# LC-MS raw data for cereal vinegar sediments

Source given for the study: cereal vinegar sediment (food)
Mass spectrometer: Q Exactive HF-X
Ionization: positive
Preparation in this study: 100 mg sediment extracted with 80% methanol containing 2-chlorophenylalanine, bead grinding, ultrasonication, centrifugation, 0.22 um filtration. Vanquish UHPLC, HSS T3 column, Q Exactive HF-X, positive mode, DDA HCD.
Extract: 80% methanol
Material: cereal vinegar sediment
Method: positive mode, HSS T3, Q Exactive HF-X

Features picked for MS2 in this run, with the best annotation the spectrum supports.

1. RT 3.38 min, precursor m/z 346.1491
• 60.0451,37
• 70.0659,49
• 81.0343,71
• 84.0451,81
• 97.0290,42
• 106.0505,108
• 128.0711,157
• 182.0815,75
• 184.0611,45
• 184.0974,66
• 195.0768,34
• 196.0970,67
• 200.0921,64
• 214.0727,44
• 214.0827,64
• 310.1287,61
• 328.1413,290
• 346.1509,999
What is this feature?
Best ion formula, uncertain: C15H24NO8+. (p = 0.84).
Peak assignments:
- 60.0451 C2H6NO+
- 70.0659 C4H8N+
- 81.0343 C5H5O+
- 84.0451 C4H6NO+
- 97.0290 C5H5O2+
- 106.0505 C3H8NO3+
- 128.0711 C6H10NO2+
- 182.0815 C9H12NO3+
- 184.0611 C8H10NO4+
- 184.0974 C9H14NO3+
- 196.0970 C10H14NO3+
- 200.0921 C9H14NO4+
- 214.0727 C9H12NO5+
- 310.1287 C15H20NO6+
- 328.1413 C15H22NO7+
- 346.1509 C15H24NO8+ (precursor)

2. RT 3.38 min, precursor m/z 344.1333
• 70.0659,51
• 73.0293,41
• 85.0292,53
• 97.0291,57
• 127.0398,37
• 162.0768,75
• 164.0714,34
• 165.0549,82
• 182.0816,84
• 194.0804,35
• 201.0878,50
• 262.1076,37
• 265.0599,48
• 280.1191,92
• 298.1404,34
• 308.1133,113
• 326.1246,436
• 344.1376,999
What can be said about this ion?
Likely formula C15H21NO8 ([M+H]+, ion C15H22NO8+). (p = 0.96).
Peak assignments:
- 70.0659 C4H8N+
- 73.0293 C3H5O2+
- 85.0292 C4H5O2+
- 97.0291 C5H5O2+
- 127.0398 C6H7O3+
- 162.0768 C6H12NO4+
- 164.0714 C9H10NO2+
- 165.0549 C9H9O3+
- 182.0816 C9H12NO3+
- 262.1076 C14H16NO4+
- 265.0599 C12H11NO6+•
- 280.1191 C14H18NO5+
- 308.1133 C15H18NO6+
- 326.1246 C15H20NO7+
- 344.1376 C15H22NO8+ (precursor)
Chance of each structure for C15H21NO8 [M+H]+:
- N-(1-deoxy-fructopyranos-1-yl)-tyrosine betaine, O=C(O)C(Cc1ccc(O)cc1)NCC1(O)OCC(O)C(O)C1O: 0.15
- O=CC(NC(Cc1ccc(O)cc1)C(=O)O)C(O)C(O)C(O)CO (in silico): 0.11
- O=C(O)C(Cc1ccc(O)cc1)NCC(=O)C(O)C(O)C(O)CO: 0.09
- O=C(O)C(Cc1ccc(O)cc1)NC1(CO)OC(CO)C(O)C1O: 0.05
- N-Fructosyl tyrosine, O=C(O)C(Cc1ccc(O)cc1)NCC1(O)OC(CO)C(O)C1O: 0.04
- other: 0.56

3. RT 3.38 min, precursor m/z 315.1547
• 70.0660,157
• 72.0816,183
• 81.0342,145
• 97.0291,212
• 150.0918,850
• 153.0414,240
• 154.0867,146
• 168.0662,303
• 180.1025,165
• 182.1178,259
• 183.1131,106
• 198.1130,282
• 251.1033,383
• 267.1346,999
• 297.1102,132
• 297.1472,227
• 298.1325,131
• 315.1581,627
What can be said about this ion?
Best ion formula, uncertain: C14H23N2O6+. (p = 0.56).
Peak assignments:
- 70.0660 C4H8N+
- 72.0816 C4H10N+
- 81.0342 C5H5O+
- 97.0291 C5H5O2+
- 150.0918 C9H12NO+
- 154.0867 C8H12NO2+
- 168.0662 C8H10NO3+
- 180.1025 C10H14NO2+
- 182.1178 C10H16NO2+
- 183.1131 C9H15N2O2+
- 198.1130 C10H16NO3+
- 251.1033 C12H15N2O4+
- 267.1346 C13H19N2O4+
- 315.1581 C14H23N2O6+ (precursor)

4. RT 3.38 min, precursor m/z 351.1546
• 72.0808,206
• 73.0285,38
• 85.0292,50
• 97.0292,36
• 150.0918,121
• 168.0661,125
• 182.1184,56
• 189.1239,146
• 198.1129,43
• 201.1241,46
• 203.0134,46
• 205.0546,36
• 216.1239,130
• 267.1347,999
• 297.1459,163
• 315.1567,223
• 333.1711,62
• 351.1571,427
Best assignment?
Level 4: C17H22N2O6 | [M+H]+.
Peak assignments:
- 72.0808 C4H10N+
- 85.0292 C4H5O2+
- 150.0918 C9H12NO+
- 168.0661 C8H10NO3+
- 182.1184 C10H16NO2+
- 189.1239 C8H17N2O3+
- 198.1129 C10H16NO3+
- 201.1241 C9H17N2O3+
- 216.1239 C10H18NO4+
- 267.1347 C13H19N2O4+
- 297.1459 C14H21N2O5+
- 351.1571 C17H23N2O6+ (precursor)

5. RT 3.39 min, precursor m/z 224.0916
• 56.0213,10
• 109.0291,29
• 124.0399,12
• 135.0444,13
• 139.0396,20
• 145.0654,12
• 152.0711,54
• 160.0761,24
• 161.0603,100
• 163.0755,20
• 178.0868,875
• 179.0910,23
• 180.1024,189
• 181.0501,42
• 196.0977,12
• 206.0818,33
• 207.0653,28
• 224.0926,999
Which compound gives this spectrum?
The ion is C11H14NO4+. (p = 1.00).
Peak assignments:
- 152.0711 C8H10NO2+
- 161.0603 C10H9O2+
- 178.0868 C10H12NO2+
- 180.1024 C10H14NO2+
- 181.0501 C9H9O4+
- 224.0926 C11H14NO4+ (precursor)

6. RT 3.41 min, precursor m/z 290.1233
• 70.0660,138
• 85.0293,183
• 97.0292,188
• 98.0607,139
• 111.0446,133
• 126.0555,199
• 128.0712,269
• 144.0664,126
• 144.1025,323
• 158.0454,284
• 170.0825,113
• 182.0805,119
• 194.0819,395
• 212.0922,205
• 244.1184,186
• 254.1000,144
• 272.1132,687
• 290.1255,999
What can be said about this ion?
The ion is C12H20NO7+. (p = 1.00).
Peak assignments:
- 70.0660 C4H8N+
- 85.0293 C4H5O2+
- 97.0292 C5H5O2+
- 98.0607 C5H8NO+
- 111.0446 C6H7O2+
- 126.0555 C6H8NO2+
- 128.0712 C6H10NO2+
- 144.0664 C6H10NO3+
- 144.1025 C7H14NO2+
- 158.0454 C6H8NO4+
- 170.0825 C8H12NO3+
- 194.0819 C10H12NO3+
- 212.0922 C10H14NO4+
- 244.1184 C11H18NO5+
- 272.1132 C12H18NO6+
- 290.1255 C12H20NO7+ (precursor)

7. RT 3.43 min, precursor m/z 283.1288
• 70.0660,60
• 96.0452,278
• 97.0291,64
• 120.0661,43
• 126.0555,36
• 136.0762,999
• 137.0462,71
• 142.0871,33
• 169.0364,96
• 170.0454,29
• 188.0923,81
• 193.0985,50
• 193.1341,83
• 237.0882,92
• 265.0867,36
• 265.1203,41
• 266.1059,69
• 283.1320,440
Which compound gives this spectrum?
The ion is C13H19N2O5+. Class: Carboxylic acids and derivatives. (p = 1.00).
Peak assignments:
- 70.0660 C4H8N+
- 96.0452 C5H6NO+
- 97.0291 C5H5O2+
- 120.0661 C4H10NO3+
- 136.0762 C8H10NO+
- 188.0923 C8H14NO4+
- 193.0985 C10H13N2O2+
- 193.1341 C11H17N2O+
- 237.0882 C11H13N2O4+
- 265.1203 C13H17N2O4+
- 283.1320 C13H19N2O5+ (precursor)

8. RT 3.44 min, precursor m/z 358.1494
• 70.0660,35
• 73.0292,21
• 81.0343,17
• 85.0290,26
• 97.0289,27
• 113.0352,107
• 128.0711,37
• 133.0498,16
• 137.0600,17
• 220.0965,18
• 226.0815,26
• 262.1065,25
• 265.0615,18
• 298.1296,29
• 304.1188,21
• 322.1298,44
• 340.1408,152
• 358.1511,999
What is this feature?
The ion is C16H24NO8+. (p = 0.99).
Peak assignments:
- 70.0660 C4H8N+
- 73.0292 C3H5O2+
- 81.0343 C5H5O+
- 85.0290 C4H5O2+
- 97.0289 C5H5O2+
- 128.0711 C6H10NO2+
- 133.0498 C5H9O4+
- 137.0600 C8H9O2+
- 298.1296 C14H20NO6+
- 304.1188 C16H18NO5+
- 322.1298 C16H20NO6+
- 340.1408 C16H22NO7+
- 358.1511 C16H24NO8+ (precursor)

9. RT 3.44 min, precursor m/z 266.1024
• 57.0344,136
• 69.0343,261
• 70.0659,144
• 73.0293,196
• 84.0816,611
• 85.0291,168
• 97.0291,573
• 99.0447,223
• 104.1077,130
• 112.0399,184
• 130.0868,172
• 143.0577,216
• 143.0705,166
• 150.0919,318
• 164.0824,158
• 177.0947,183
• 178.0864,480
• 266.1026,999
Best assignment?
Best ion formula, uncertain: C13H16NO5+. (p = 0.84).
Peak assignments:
- 57.0344 C3H5O+
- 69.0343 C4H5O+
- 70.0659 C4H8N+
- 73.0293 C3H5O2+
- 84.0816 C5H10N+
- 85.0291 C4H5O2+
- 97.0291 C5H5O2+
- 99.0447 C5H7O2+
- 112.0399 C5H6NO2+
- 130.0868 C6H12NO2+
- 143.0705 C7H11O3+
- 150.0919 C9H12NO+
- 178.0864 C10H12NO2+
- 266.1026 C13H16NO5+ (precursor)

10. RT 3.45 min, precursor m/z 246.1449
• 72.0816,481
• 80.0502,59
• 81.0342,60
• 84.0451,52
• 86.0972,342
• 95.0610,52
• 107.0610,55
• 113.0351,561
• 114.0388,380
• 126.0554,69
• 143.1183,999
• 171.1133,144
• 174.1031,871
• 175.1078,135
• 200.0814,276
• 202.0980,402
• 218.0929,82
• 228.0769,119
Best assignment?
Likely formula C10H19N3O4 ([M+H]+, ion C10H20N3O4+). (p = 0.99).
Peak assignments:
- 72.0816 C4H10N+
- 80.0502 C5H6N+
- 81.0342 C5H5O+
- 84.0451 C4H6NO+
- 86.0972 C5H12N+
- 95.0610 C5H7N2+
- 107.0610 C6H7N2+
- 113.0351 C4H5N2O2+
- 126.0554 C6H8NO2+
- 143.1183 C7H15N2O+
- 171.1133 C8H15N2O2+
- 174.1031 C10H12N3+

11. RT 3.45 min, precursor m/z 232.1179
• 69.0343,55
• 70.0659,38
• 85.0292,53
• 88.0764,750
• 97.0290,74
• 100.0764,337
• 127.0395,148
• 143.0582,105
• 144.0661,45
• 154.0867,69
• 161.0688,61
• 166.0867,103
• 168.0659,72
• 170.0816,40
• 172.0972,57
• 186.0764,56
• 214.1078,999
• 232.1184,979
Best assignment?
The ion is C10H18NO5+. (p = 1.00).
Peak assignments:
- 69.0343 C4H5O+
- 85.0292 C4H5O2+
- 88.0764 C4H10NO+
- 97.0290 C5H5O2+
- 100.0764 C5H10NO+
- 127.0395 C6H7O3+
- 144.0661 C6H10NO3+
- 154.0867 C8H12NO2+
- 166.0867 C9H12NO2+
- 168.0659 C8H10NO3+
- 172.0972 C8H14NO3+
- 186.0764 C8H12NO4+
- 214.1078 C10H16NO4+
- 232.1184 C10H18NO5+ (precursor)

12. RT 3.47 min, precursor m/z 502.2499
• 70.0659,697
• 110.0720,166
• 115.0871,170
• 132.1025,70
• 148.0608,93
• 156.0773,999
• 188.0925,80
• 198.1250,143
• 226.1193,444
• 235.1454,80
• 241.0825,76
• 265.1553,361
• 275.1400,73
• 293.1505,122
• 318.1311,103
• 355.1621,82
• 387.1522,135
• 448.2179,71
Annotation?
Likely formula C21H35N5O9 ([M+H]+, ion C21H36N5O9+). (p = 0.98).
Peak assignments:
- 70.0659 C4H8N+
- 110.0720 C5H8N3+
- 115.0871 C5H11N2O+
- 132.1025 C6H14NO2+
- 148.0608 C5H10NO4+
- 156.0773 C6H10N3O2+
- 188.0925 C8H14NO4+
- 198.1250 C9H16N3O2+
- 226.1193 C10H16N3O3+
- 235.1454 C13H19N2O2+
- 241.0825 C10H13N2O5+
- 265.1553 C14H21N2O3+
- 275.1400 C15H19N2O3+
- 293.1505 C15H21N2O4+
- 318.1311 C12H20N3O7+
- 355.1621 C15H23N4O6+
- 387.1522 C15H23N4O8+

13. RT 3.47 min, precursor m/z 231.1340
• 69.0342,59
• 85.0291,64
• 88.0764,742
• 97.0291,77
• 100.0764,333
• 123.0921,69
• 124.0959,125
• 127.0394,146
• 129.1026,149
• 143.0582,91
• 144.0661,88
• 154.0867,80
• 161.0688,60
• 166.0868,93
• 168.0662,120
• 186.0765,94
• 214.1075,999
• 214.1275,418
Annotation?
The ion is C10H19N2O4+. (p = 0.99).
Peak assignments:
- 69.0342 C4H5O+
- 85.0291 C4H5O2+
- 88.0764 C4H10NO+
- 97.0291 C5H5O2+
- 100.0764 C5H10NO+
- 123.0921 C7H11N2+
- 127.0394 C6H7O3+
- 129.1026 C6H13N2O+
- 144.0661 C6H10NO3+
- 154.0867 C8H12NO2+
- 166.0868 C9H12NO2+
- 168.0662 C8H10NO3+
- 186.0765 C8H12NO4+
- 214.1075 C10H16NO4+

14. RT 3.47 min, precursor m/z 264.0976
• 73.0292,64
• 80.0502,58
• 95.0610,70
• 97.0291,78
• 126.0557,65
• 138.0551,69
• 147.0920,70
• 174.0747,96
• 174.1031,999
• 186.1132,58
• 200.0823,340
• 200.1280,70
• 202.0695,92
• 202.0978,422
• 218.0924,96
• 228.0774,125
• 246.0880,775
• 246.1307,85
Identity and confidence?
Likely formula C12H13N3O4 ([M+H]+, ion C12H14N3O4+). (p = 0.92).
Peak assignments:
- 73.0292 C3H5O2+
- 80.0502 C5H6N+
- 95.0610 C5H7N2+
- 97.0291 C5H5O2+
- 126.0557 C6H8NO2+
- 138.0551 C7H8NO2+
- 147.0920 C9H11N2+
- 174.1031 C10H12N3+
- 200.0823 C11H10N3O+
- 202.0978 C11H12N3O+
- 218.0924 C11H12N3O2+
- 228.0774 C12H10N3O2+
- 246.0880 C12H12N3O3+
Chance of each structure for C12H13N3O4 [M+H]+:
- O=Cc1ccc(CO)n1C(Cc1cnc[nH]1)C(=O)O (in silico): 0.15
- other: 0.85

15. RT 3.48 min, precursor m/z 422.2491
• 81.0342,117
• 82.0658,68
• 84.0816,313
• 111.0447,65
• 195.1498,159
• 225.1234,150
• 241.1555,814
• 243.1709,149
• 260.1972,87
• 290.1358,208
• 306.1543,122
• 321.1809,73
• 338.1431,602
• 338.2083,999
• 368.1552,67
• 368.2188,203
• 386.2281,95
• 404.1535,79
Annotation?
Likely formula C18H35N3O8 ([M+H]+, ion C18H36N3O8+). Class: Carboxylic acids and derivatives. (p = 0.90).
Peak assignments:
- 81.0342 C5H5O+
- 82.0658 C5H8N+
- 84.0816 C5H10N+
- 111.0447 C6H7O2+
- 195.1498 C11H19N2O+
- 225.1234 C11H17N2O3+
- 241.1555 C12H21N2O3+
- 243.1709 C12H23N2O3+
- 260.1972 C12H26N3O3+
- 290.1358 C11H20N3O6+
- 338.2083 C17H28N3O4+
- 368.2188 C18H30N3O5+

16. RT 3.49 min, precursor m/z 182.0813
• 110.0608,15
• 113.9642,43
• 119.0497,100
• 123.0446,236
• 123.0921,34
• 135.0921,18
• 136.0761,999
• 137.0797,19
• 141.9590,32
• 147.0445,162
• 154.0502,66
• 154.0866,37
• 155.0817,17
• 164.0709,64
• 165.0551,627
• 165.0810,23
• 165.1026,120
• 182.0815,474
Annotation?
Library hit: Tyrosine; C9H11NO3; [M+H]+; NC(Cc1ccc(O)cc1)C(=O)O.
Peak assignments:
- 119.0497 C8H7O+
- 123.0446 C7H7O2+
- 136.0761 C8H10NO+
- 147.0445 C9H7O2+
- 165.0551 C9H9O3+
- 182.0815 C9H12NO3+ (precursor)

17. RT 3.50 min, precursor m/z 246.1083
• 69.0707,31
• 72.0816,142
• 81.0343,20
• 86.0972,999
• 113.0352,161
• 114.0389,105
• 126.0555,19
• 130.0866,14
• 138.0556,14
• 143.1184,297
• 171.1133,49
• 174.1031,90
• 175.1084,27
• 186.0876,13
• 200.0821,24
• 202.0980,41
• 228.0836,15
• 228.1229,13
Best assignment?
The ion is C9H16N3O5+. (p = 0.92).
Peak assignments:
- 72.0816 C4H10N+
- 86.0972 C5H12N+
- 113.0352 C4H5N2O2+
- 143.1184 C7H15N2O+
- 171.1133 C8H15N2O2+

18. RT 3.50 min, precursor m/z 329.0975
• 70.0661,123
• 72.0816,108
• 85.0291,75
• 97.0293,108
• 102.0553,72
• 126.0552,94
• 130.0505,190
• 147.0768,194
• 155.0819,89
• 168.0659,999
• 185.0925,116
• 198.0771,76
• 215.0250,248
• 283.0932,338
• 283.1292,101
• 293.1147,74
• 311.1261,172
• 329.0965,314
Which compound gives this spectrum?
Formula C13H16N2O8 ([M+H]+), rings plus double bonds: 7. No structure assigned.
Peak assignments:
- 70.0661 C4H8N+
- 72.0816 C4H10N+
- 85.0291 C4H5O2+
- 97.0293 C5H5O2+
- 102.0553 C4H8NO2+
- 126.0552 C6H8NO2+
- 130.0505 C5H8NO3+
- 147.0768 C5H11N2O3+
- 155.0819 C7H11N2O2+
- 168.0659 C8H10NO3+
- 185.0925 C8H13N2O3+
- 198.0771 C9H12NO4+
- 283.0932 C12H15N2O6+
- 329.0965 C13H17N2O8+ (precursor)

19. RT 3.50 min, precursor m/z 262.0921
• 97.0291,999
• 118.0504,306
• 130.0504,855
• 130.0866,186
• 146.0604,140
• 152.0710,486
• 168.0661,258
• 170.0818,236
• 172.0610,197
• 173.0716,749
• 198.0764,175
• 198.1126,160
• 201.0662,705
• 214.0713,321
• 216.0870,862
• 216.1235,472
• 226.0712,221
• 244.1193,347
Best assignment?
The ion is C10H16NO7+. (p = 1.00).
Peak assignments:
- 97.0291 C5H5O2+
- 118.0504 C4H8NO3+
- 130.0504 C5H8NO3+
- 130.0866 C6H12NO2+
- 146.0604 C9H8NO+
- 152.0710 C8H10NO2+
- 168.0661 C8H10NO3+
- 170.0818 C8H12NO3+
- 172.0610 C7H10NO4+
- 198.0764 C9H12NO4+
- 214.0713 C9H12NO5+
- 216.0870 C9H14NO5+
- 226.0712 C10H12NO5+

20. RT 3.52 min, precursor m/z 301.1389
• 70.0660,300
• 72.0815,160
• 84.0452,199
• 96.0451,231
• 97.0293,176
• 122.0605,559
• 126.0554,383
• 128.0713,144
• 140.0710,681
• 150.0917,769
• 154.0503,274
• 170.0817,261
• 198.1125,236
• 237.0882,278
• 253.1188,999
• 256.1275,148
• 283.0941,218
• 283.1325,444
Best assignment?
The ion is C13H21N2O6+. (p = 0.98).
Peak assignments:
- 70.0660 C4H8N+
- 72.0815 C4H10N+
- 84.0452 C4H6NO+
- 96.0451 C5H6NO+
- 97.0293 C5H5O2+
- 122.0605 C7H8NO+
- 126.0554 C6H8NO2+
- 128.0713 C6H10NO2+
- 140.0710 C7H10NO2+
- 150.0917 C9H12NO+
- 154.0503 C7H8NO3+
- 170.0817 C8H12NO3+
- 198.1125 C10H16NO3+
- 237.0882 C11H13N2O4+
- 253.1188 C12H17N2O4+

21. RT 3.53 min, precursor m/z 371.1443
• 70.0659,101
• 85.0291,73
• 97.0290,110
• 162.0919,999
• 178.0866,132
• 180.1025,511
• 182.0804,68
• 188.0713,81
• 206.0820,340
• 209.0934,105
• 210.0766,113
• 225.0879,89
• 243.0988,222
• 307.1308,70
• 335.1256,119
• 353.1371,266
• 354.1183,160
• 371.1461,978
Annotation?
Level 4: C16H22N2O8 | [M+H]+.
Peak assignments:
- 70.0659 C4H8N+
- 85.0291 C4H5O2+
- 97.0290 C5H5O2+
- 162.0919 C10H12NO+
- 178.0866 C10H12NO2+
- 180.1025 C10H14NO2+
- 188.0713 C11H10NO2+
- 206.0820 C11H12NO3+
- 209.0934 C10H13N2O3+
- 210.0766 C10H12NO4+
- 225.0879 C10H13N2O4+
- 243.0988 C10H15N2O5+
- 307.1308 C15H19N2O5+
- 335.1256 C16H19N2O6+
- 353.1371 C16H21N2O7+
- 371.1461 C16H23N2O8+ (precursor)

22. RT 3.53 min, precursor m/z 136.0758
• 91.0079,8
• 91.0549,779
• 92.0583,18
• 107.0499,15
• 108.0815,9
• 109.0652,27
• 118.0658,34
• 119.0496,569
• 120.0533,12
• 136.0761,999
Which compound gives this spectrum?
The ion is C8H10NO+. May be an in-source fragment. (p = 1.00).
Peak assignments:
- 91.0549 C7H7+
- 118.0658 C8H8N+
- 119.0496 C8H7O+
- 136.0761 C8H10NO+ (precursor)

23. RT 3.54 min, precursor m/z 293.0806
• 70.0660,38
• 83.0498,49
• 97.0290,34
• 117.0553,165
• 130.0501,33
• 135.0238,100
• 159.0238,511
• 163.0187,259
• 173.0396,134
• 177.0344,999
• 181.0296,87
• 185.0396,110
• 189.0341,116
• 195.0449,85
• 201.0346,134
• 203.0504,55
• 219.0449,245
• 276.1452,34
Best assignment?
Best ion formula, uncertain: C18H13O4+. (p = 0.87).
Peak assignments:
- 195.0449 C13H7O2+

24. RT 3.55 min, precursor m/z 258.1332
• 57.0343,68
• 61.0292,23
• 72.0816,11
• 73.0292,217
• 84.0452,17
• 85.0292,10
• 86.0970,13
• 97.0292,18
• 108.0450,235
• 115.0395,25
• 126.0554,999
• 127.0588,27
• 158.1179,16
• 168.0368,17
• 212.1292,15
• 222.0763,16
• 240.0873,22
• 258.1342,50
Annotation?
The ion is C12H20NO5+. (p = 1.00).
Peak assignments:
- 57.0343 C3H5O+
- 73.0292 C3H5O2+
- 108.0450 C6H6NO+
- 126.0554 C6H8NO2+
- 258.1342 C12H20NO5+ (precursor)

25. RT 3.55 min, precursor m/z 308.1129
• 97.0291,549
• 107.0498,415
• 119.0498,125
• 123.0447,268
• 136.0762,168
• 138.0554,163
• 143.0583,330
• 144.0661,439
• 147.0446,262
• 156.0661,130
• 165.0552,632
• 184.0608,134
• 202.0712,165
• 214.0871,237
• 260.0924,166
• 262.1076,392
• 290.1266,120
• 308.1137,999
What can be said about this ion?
The ion is C15H18NO6+. Class: Carboxylic acids and derivatives. (p = 1.00).
Peak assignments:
- 97.0291 C5H5O2+
- 107.0498 C7H7O+
- 119.0498 C8H7O+
- 123.0447 C7H7O2+
- 136.0762 C8H10NO+
- 138.0554 C7H8NO2+
- 144.0661 C6H10NO3+
- 147.0446 C9H7O2+
- 156.0661 C7H10NO3+
- 165.0552 C9H9O3+
- 184.0608 C8H10NO4+
- 202.0712 C8H12NO5+
- 214.0871 C13H12NO2+
- 260.0924 C14H14NO4+
- 262.1076 C14H16NO4+
- 308.1137 C15H18NO6+ (precursor)

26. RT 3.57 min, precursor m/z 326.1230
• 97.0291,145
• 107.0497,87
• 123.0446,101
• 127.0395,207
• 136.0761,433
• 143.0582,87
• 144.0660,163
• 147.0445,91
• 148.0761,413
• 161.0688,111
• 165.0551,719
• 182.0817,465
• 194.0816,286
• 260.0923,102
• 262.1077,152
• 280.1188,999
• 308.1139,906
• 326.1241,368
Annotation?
The ion is C15H20NO7+. Class: Carboxylic acids and derivatives. (p = 1.00).
Peak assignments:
- 97.0291 C5H5O2+
- 107.0497 C7H7O+
- 123.0446 C7H7O2+
- 127.0395 C6H7O3+
- 136.0761 C8H10NO+
- 144.0660 C6H10NO3+
- 147.0445 C9H7O2+
- 148.0761 C9H10NO+
- 165.0551 C9H9O3+
- 182.0817 C9H12NO3+
- 194.0816 C10H12NO3+
- 260.0923 C14H14NO4+
- 262.1077 C14H16NO4+
- 280.1188 C14H18NO5+
- 308.1139 C15H18NO6+
- 326.1241 C15H20NO7+ (precursor)

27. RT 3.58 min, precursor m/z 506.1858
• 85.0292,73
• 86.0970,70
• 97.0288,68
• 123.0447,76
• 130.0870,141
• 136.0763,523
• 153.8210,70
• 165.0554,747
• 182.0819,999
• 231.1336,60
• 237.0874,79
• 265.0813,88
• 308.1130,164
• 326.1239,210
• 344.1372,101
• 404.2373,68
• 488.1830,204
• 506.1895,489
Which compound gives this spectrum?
Likely formula C21H31NO13 ([M+H]+, ion C21H32NO13+). Class: Carboxylic acids and derivatives. (p = 0.94).
Peak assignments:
- 85.0292 C4H5O2+
- 86.0970 C5H12N+
- 97.0288 C5H5O2+
- 123.0447 C7H7O2+
- 130.0870 C6H12NO2+
- 136.0763 C8H10NO+
- 165.0554 C9H9O3+
- 182.0819 C9H12NO3+
- 326.1239 C15H20NO7+
- 506.1895 C21H32NO13+ (precursor)

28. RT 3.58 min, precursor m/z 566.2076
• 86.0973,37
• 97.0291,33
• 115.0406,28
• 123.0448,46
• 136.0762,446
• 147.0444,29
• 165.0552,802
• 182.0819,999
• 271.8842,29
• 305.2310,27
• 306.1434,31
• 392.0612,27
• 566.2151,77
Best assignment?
Level 4: C23H36NO15+.
Peak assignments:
- 123.0448 C7H7O2+
- 165.0552 C9H9O3+
- 182.0819 C9H12NO3+
- 566.2151 C23H36NO15+ (precursor)

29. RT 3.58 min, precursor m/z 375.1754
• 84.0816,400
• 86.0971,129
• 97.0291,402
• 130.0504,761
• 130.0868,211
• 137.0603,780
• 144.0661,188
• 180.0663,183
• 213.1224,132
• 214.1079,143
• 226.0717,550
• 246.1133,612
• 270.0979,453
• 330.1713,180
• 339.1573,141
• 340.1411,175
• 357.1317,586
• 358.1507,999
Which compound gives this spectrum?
Best ion formula, uncertain: C16H27N2O8+. Another ion of the same compound would help confirm this. (p = 0.85).
Peak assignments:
- 84.0816 C5H10N+
- 86.0971 C5H12N+
- 97.0291 C5H5O2+
- 130.0504 C5H8NO3+
- 130.0868 C6H12NO2+
- 137.0603 C8H9O2+
- 144.0661 C6H10NO3+
- 180.0663 C9H10NO3+
- 214.1079 C10H16NO4+
- 226.0717 C10H12NO5+
- 246.1133 C14H16NO3+
- 270.0979 C12H16NO6+
- 339.1573 C16H23N2O6+
- 340.1411 C16H22NO7+
- 358.1507 C16H24NO8+
